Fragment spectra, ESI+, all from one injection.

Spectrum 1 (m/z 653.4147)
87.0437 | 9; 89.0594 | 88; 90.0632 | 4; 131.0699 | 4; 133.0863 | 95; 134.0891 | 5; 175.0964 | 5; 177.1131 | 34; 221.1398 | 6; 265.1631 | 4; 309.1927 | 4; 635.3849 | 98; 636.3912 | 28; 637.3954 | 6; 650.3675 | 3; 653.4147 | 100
Level 4: C33H62N2O7S | [M+Na]+. Eluted at 3.1 min.
Peak assignments: 87.0437 C4H7O2+; 175.0964 C8H15O4+; 653.4147 C33H62N2NaO7S+ (precursor)

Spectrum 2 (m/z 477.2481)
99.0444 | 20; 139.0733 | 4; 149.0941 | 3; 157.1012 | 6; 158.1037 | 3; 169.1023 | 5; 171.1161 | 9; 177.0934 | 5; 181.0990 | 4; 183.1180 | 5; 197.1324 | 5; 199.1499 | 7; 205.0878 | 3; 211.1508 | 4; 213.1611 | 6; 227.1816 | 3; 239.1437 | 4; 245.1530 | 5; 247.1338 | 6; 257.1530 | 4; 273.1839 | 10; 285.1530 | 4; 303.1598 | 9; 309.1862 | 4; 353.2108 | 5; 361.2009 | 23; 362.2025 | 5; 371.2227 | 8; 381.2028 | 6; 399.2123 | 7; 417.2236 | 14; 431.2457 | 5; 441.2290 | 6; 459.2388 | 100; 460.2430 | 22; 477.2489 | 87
C26H37O8+; most likely C26H36O8 as [M+H]+. No structure assigned. Eluted at 3.4 min.
Peak assignments: 99.0444 C5H7O2+; 157.1012 C12H13+; 171.1161 C13H15+; 197.1324 C15H17+; 245.1530 C16H21O2+; 247.1338 C15H19O3+; 257.1530 C17H21O2+; 273.1839 C18H25O2+; 285.1530 C11H25O8+; 303.1598 C18H23O4+; 353.2108 C23H29O3+; 361.2009 C21H29O5+; 371.2227 C23H31O4+; 459.2388 C26H35O7+; 477.2489 C26H37O8+ (precursor)

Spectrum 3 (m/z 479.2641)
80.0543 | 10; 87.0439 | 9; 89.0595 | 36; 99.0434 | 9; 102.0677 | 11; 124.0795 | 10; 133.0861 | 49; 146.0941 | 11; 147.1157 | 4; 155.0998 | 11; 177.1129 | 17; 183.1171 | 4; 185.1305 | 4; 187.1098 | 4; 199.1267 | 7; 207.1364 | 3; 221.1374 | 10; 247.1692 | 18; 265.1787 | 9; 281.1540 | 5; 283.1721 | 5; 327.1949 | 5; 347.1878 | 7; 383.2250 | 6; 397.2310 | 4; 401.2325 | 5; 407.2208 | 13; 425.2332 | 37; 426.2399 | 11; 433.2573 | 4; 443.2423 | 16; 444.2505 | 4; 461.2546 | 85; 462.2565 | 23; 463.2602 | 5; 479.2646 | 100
Best ion formula, uncertain: C26H39O8+. Eluted at 3.8 min.
Peak assignments: 87.0439 C4H7O2+; 89.0595 C4H9O2+; 99.0434 C5H7O2+; 177.1129 C8H17O4+; 183.1171 C14H15+; 221.1374 C10H21O5+; 247.1692 C16H23O2+; 265.1787 C16H25O3+; 327.1949 C21H27O3+; 401.2325 C24H33O5+; 407.2208 C26H31O4+; 425.2332 C26H33O5+; 426.2399 C26H34O5+•; 433.2573 C25H37O6+; 443.2423 C26H35O6+; 461.2546 C26H37O7+; 479.2646 C26H39O8+ (precursor)

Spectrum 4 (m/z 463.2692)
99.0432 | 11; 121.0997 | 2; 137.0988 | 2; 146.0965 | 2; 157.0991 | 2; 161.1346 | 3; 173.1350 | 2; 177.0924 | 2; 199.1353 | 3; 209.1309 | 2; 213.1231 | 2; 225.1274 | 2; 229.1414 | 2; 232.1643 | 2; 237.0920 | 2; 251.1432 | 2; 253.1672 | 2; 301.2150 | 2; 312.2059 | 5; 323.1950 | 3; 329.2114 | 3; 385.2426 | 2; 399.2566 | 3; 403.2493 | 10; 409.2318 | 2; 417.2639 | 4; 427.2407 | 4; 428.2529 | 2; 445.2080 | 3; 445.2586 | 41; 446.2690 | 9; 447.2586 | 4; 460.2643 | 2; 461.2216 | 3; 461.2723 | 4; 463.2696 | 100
Ion formula C26H39O7+; adduct and structure open. Eluted at 4.0 min.
Peak assignments: 99.0432 C5H7O2+; 225.1274 C16H17O+; 251.1432 C18H19O+; 301.2150 C20H29O2+; 329.2114 C21H29O3+; 403.2493 C24H35O5+; 417.2639 C25H37O5+; 445.2586 C26H37O6+; 463.2696 C26H39O7+ (precursor)

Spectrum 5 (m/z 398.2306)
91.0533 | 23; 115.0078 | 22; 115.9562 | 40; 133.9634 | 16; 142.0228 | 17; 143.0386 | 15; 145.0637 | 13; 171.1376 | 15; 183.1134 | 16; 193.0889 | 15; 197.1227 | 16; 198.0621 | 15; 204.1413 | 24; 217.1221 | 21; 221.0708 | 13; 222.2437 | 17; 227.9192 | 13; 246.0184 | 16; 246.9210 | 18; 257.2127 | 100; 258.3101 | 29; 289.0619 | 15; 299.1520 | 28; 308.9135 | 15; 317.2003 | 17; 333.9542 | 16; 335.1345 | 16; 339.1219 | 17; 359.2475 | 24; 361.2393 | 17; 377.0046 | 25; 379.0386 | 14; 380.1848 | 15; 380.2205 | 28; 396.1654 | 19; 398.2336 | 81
Fragments are those of a lysophosphatidylethanolamine. Mass fits LPE 12:0, C17H36NO7P, as [M+H]+. Eluted at 4.7 min.
Peak assignments: 91.0533 C7H7+; 133.9634 C2HNO4P+; 171.1376 C10H19O2+; 183.1134 C7H20O3P+; 217.1221 C14H17O2+; 380.2205 C17H35NO6P+; 398.2336 C17H37NO7P+ (precursor)

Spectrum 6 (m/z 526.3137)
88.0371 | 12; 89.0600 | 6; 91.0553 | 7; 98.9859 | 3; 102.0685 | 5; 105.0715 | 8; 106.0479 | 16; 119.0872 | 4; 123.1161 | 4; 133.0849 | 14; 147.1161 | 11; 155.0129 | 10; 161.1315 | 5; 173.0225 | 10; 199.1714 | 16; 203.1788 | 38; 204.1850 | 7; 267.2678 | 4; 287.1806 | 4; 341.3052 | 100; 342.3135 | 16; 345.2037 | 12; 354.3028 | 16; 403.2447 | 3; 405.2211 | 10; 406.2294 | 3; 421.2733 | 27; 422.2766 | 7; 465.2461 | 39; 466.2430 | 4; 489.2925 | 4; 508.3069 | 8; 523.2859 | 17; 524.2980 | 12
Ion formula C24H49NO9P+; adduct and structure open. Likely class: Glycerophospholipids. Eluted at 6.1 min.
Peak assignments: 89.0600 C4H9O2+; 147.1161 C11H15+; 161.1315 C12H17+; 203.1788 C15H23+; 341.3052 C21H41O3+; 345.2037 C14H34O7P+

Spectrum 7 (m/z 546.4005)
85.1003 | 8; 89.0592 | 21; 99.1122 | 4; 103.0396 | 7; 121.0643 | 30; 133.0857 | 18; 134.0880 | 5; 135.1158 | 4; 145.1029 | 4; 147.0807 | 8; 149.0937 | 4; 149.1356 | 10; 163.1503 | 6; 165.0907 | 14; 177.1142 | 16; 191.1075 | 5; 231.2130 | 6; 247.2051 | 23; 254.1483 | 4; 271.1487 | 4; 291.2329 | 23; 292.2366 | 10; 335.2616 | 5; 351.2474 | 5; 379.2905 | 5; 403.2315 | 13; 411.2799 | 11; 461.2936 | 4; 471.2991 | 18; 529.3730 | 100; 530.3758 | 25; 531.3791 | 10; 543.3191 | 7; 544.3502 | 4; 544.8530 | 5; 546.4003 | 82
C29H56NO8+; most likely C29H52O8 as [M+NH4]+. No structure assigned. Likely class: Phenol ethers. Eluted at 6.4 min.
Possible structures for C29H52O8 [M+NH4]+ (probability): CCCCCCCCCc1ccc(OCCOCCOCCOCCOCCOCCOCCO)cc1: 0.43; CCCCCCCCCc1ccccc1OCCOCCOCCOCCOCCOCCOCCO: 0.06; something else: 0.51
Peak assignments: 85.1003 C6H13+; 103.0396 C4H7O3+; 121.0643 C8H9O+; 135.1158 C10H15+; 147.0807 C10H11O+; 165.0907 C10H13O2+; 191.1075 C12H15O2+; 247.2051 C17H27O+; 271.1487 C21H19+; 291.2329 C19H31O2+; 403.2315 C20H35O8+; 529.3730 C29H53O8+; 546.4003 C29H56NO8+ (precursor)

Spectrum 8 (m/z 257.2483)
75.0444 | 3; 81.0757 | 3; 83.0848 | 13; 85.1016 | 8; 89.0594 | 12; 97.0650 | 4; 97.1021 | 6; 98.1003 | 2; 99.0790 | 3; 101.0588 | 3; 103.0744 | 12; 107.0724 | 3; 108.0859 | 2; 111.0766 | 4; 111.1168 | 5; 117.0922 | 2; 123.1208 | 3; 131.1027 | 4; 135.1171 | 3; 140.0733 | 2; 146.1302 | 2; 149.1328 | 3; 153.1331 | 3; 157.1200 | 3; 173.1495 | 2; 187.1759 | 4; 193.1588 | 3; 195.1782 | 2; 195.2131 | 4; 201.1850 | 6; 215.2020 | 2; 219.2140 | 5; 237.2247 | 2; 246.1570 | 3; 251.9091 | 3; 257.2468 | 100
Ion formula C16H33O2+; adduct and structure open. Likely class: Fatty Acyls. Eluted at 7.6 min.
Peak assignments: 75.0444 C3H7O2+; 83.0848 C6H11+; 85.1016 C6H13+; 97.0650 C6H9O+; 97.1021 C7H13+; 101.0588 C5H9O2+; 103.0744 C5H11O2+; 111.1168 C8H15+; 135.1171 C10H15+; 201.1850 C12H25O2+; 257.2468 C16H33O2+ (precursor)

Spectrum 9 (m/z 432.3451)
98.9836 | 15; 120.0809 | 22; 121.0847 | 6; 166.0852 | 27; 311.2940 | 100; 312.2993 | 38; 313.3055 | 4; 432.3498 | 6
Ion formula C25H47NNaO3+; adduct and structure open. Another ion of the same compound would help confirm this. Eluted at 8.0 min.
Peak assignments: 120.0809 C8H10N+; 311.2940 C20H39O2+

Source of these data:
Organism or sample type: Homo sapiens
Mass spectrometer: maXis impact HD
Extract: 90% ethanol-water
Material: stool (fecal swab)
Method: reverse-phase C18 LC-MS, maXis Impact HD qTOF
Data set: American Gut Phase 1 - Metabolomics
